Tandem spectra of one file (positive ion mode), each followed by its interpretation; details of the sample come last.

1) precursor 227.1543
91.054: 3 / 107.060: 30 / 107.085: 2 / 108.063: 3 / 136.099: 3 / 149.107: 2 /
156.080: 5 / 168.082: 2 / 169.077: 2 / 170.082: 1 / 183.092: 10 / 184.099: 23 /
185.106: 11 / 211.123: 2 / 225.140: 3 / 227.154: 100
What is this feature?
Ion formula C15H19N2+; adduct and structure open. Likely class: Organonitrogen compounds. Elutes at 10.1 min.
Annotated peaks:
m/z 91.054 C7H7+
m/z 107.060 C6H7N2+
m/z 107.085 C8H11+
m/z 136.099 C8H12N2+•
m/z 149.107 C9H13N2+
m/z 156.080 C11H10N+
m/z 169.077 C11H9N2+
m/z 183.092 C12H11N2+
m/z 184.099 C12H12N2+•
m/z 185.106 C12H13N2+
m/z 211.123 C14H15N2+
m/z 227.154 C15H19N2+ precursor

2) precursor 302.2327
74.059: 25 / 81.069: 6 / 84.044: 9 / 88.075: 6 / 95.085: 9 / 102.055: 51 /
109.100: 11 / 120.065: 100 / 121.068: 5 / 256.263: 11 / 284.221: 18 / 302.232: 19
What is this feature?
Likely formula C16H31NO4 ([M+H]+, ion C16H32NO4+). Likely class: Carboxylic acids and derivatives. Elutes at 10.1 min.
Annotated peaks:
m/z 74.059 C3H8NO+
m/z 81.069 C6H9+
m/z 84.044 C4H6NO+
m/z 88.075 C4H10NO+
m/z 95.085 C7H11+
m/z 102.055 C4H8NO2+
m/z 109.100 C8H13+
m/z 120.065 C4H10NO3+
m/z 284.221 C16H30NO3+
m/z 302.232 C16H32NO4+ precursor
Ranked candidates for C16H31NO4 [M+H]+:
Thr-C12:0, CCCCCCCCCCCC(=O)NC(C(=O)O)C(C)O, p=0.21
not listed, p=0.79

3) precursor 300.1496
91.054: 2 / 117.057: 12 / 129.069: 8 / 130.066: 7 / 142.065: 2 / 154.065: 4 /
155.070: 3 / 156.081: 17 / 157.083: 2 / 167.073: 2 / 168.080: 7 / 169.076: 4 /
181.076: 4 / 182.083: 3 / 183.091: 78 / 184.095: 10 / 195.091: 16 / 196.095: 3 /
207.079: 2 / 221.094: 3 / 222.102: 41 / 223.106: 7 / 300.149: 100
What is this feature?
Likely formula C20H17N3 ([M+H]+, ion C20H18N3+). Likely class: Indoles and derivatives. Elutes at 10.0 min.
Annotated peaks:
m/z 117.057 C8H7N+•
m/z 129.069 C10H9+
m/z 154.065 C11H8N+
m/z 156.081 C11H10N+
m/z 168.080 C12H10N+
m/z 169.076 C11H9N2+
m/z 181.076 C12H9N2+
m/z 183.091 C12H11N2+
m/z 195.091 C13H11N2+
m/z 222.102 C14H12N3+
m/z 300.149 C20H18N3+ precursor
Ranked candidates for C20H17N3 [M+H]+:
c1ccc(Cc2cnc(Cc3c[nH]c4ccccc34)cn2)cc1 (in silico), p=0.22
not listed, p=0.78

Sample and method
MS platform: impact II
Sample: method: positive mode, impact II; run type: blank
Study: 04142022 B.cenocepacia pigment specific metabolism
